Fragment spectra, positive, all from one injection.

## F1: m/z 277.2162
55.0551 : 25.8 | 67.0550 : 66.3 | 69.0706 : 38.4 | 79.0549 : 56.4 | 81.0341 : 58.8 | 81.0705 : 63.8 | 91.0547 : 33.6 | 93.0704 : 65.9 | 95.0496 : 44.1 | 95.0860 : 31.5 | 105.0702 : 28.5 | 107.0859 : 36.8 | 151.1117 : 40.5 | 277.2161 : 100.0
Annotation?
Main product ions: 93.0704 C7H9+, 81.0705 C6H9+, 81.0341 C5H5O+, 67.0550 C5H7+. Ion formula C18H29O2+; adduct and structure open. Energy setting: 27.5.

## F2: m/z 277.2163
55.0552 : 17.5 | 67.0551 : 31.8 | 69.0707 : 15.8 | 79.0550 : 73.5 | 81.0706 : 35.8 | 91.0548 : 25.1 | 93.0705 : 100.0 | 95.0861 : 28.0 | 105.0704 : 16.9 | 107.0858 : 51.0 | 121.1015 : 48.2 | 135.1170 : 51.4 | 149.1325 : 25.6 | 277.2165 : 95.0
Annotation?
Ion formula C18H29O2+; adduct and structure open. Class: Fatty Acyls. Energy setting: 27.5.

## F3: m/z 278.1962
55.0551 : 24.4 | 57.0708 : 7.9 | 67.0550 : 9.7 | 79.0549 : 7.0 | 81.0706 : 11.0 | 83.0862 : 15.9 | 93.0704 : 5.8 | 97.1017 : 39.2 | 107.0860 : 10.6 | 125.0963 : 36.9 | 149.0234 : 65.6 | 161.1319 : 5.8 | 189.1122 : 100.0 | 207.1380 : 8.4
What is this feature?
Ion C13H28NO5+, likely [M+NH4]+ of C13H24O5; structure open. Energy setting: 27.5.
Possible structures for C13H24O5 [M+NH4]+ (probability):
- 9-(4-hydroxybutoxy)-9-oxononanoic acid, O=C(O)CCCCCCCC(=O)OCCCCO, p=0.16
- 9-(2-hydroxybutoxy)-9-oxononanoic acid, CCC(O)COC(=O)CCCCCCCC(=O)O, p=0.12
- not listed, p=0.72

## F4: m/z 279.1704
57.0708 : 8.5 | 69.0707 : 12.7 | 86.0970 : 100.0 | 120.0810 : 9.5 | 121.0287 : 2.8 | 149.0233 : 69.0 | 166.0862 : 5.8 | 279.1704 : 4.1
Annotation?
Ion C15H23N2O3+, likely [M+H]+ of C15H22N2O3; structure open. Energy setting: 27.5.
Possible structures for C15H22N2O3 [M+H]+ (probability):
- H-Ile-Phe, CCC(C)C(N)C(=O)NC(Cc1ccccc1)C(=O)O, p=0.17
- H-Leu-Phe-OH, CC(C)CC(N)C(=O)NC(Cc1ccccc1)C(=O)O, p=0.06
- not listed, p=0.77

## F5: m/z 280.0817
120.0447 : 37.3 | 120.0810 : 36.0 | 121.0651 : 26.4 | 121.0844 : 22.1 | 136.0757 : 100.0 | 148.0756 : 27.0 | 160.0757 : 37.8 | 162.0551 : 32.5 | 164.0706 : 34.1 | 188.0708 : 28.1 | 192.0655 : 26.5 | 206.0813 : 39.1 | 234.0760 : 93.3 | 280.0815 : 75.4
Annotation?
Ion formula C13H14NO6+; adduct and structure open. Energy setting: 27.5.

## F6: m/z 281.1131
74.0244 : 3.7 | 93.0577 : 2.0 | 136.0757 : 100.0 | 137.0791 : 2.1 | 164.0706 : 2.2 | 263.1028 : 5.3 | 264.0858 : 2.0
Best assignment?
Ion C13H17N2O5+, likely [M+H]+ of C13H16N2O5; structure open. Energy setting: 27.5.

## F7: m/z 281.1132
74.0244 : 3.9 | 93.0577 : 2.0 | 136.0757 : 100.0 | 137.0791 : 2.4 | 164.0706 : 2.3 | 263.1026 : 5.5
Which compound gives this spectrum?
Main product ions: 263.1026 C13H15N2O4+, 136.0757 C8H10NO+. Ion C13H17N2O5+, likely [M+H]+ of C13H16N2O5; structure open. Energy setting: 27.5.

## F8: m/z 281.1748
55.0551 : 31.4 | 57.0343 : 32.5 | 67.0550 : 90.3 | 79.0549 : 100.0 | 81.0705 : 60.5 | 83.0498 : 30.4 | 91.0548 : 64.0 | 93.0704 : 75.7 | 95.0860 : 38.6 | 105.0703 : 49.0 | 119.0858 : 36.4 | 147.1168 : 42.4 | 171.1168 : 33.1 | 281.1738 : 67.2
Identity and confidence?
Peaks explained: 79.0549 C6H7+, 67.0550 C5H7+. Ion formula C16H25O4+; adduct and structure open. Energy setting: 27.5.

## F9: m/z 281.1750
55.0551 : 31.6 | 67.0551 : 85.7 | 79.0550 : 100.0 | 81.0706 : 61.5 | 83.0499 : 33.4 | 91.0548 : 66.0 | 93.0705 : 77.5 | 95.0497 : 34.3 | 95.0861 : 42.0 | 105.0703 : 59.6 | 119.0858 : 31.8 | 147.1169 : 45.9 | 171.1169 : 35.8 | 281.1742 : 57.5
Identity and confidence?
Ion formula C16H25O4+; adduct and structure open. Energy setting: 27.5.

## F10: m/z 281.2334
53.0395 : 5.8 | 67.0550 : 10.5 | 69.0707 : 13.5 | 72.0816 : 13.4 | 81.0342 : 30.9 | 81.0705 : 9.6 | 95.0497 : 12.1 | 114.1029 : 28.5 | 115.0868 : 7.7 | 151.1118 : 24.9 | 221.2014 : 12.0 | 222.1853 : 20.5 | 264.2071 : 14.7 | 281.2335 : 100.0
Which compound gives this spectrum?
Main product ions: 264.2071 C15H26N3O+, 222.1853 C14H24NO+, 151.1118 C10H15O+, 114.1029 C5H12N3+, 81.0342 C5H5O+, 69.0707 C5H9+. Ion C15H29N4O+, likely [M+H]+ of C15H28N4O; structure open. Energy setting: 27.5.

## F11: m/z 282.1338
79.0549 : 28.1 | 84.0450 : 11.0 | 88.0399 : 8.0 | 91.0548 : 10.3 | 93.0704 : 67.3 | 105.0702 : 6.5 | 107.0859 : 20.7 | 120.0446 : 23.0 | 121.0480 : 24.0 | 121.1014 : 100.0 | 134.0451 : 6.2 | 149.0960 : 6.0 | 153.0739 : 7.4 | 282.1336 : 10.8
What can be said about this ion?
Ion formula C14H20NO5+; adduct and structure open. Energy setting: 27.5.

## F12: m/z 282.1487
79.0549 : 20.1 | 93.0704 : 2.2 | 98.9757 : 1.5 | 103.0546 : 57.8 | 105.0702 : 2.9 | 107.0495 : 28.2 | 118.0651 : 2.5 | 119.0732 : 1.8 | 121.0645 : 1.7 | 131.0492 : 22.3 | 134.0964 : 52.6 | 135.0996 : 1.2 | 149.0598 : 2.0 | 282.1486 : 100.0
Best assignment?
Main product ions: 134.0964 C9H12N+, 131.0492 C9H7O+, 107.0495 C7H7O+, 105.0702 C8H9+, 103.0546 C8H7+, 79.0549 C6H7+. Ion formula C18H20NO2+; adduct and structure open. Energy setting: 27.5.

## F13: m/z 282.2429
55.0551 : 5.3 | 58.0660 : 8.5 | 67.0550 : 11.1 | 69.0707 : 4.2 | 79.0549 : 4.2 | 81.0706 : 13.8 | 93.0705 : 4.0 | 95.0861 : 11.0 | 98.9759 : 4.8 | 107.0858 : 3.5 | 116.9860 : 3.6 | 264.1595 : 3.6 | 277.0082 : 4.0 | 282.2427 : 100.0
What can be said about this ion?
Ion formula C17H32NO2+; adduct and structure open. Energy setting: 27.5.

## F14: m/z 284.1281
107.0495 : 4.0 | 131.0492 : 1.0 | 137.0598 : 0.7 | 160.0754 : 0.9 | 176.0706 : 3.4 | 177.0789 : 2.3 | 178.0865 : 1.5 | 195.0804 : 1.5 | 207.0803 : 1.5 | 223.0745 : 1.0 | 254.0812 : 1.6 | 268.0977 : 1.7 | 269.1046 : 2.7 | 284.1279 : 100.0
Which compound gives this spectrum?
Ion formula C17H18NO3+; adduct and structure open. Energy setting: 27.5.

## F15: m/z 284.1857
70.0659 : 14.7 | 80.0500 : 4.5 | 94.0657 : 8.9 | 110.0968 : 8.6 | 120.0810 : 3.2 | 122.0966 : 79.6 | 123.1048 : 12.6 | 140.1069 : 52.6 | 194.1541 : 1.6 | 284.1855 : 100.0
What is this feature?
Fragment formulas: 140.1069 C8H14NO+, 122.0966 C8H12N+, 94.0657 C6H8N+, 70.0659 C4H8N+. Ion formula C15H26NO4+; adduct and structure open. Energy setting: 27.5.

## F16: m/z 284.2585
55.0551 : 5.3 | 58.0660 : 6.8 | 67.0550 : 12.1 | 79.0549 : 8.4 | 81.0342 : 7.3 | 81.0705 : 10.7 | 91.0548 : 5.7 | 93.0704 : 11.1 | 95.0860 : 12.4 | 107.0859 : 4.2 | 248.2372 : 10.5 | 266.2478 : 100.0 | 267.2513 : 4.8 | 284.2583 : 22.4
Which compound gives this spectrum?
Ion C17H34NO2+, likely [M+H]+ of C17H33NO2; structure open. Energy setting: 27.5.

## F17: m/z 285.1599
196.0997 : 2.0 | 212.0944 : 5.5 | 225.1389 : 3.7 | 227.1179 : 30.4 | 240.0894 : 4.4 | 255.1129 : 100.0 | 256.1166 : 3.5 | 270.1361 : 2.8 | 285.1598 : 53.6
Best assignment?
Ion C17H21N2O2+, likely [M+H]+ of C17H20N2O2; structure open. Energy setting: 27.5.

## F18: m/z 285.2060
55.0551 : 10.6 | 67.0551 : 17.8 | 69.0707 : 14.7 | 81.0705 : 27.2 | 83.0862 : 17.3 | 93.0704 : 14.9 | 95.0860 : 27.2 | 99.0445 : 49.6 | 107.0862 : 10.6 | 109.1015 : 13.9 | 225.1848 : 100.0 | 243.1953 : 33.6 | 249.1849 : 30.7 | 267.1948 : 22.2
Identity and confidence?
Ion C16H29O4+, likely [M+H]+ of C16H28O4; structure open. Energy setting: 27.5.
Possible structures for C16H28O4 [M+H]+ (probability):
- CCCCCCCCCCCC(=O)CC(=O)CC(=O)O (in silico), p=0.13
- 13,15-dioxohexadecanoic acid, CC(=O)CC(=O)CCCCCCCCCCCC(=O)O, p=0.04
- not listed, p=0.83

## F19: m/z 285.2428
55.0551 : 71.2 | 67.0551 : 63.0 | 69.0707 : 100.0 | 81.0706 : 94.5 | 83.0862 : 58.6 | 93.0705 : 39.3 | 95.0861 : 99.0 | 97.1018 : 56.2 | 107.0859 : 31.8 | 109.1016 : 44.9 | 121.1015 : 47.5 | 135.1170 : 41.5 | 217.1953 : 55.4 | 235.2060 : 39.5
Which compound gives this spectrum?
Ion formula C17H33O3+; adduct and structure open. Energy setting: 27.5.

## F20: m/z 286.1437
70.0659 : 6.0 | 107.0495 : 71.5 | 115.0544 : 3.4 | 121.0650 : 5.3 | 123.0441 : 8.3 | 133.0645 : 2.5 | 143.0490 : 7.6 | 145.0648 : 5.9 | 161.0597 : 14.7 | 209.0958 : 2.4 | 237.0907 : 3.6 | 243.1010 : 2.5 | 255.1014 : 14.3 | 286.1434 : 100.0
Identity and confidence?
Peaks explained: 255.1014 C16H15O3+, 161.0597 C10H9O2+, 107.0495 C7H7O+. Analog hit: Higenamine | Oc1ccc(CC2NCCc3cc(O)c(O)cc32)cc1 | [M+H]+ | delta +14.0157 | +CH2. That gives C17H19NO3 ([M+H]+). Likely change: one more CH2 (methylated form or homolog). Treat the relationship as a lead only. Energy setting: 27.5.

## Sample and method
Study organism: Rostellularia procumbens
MS platform: Q Exactive
Study: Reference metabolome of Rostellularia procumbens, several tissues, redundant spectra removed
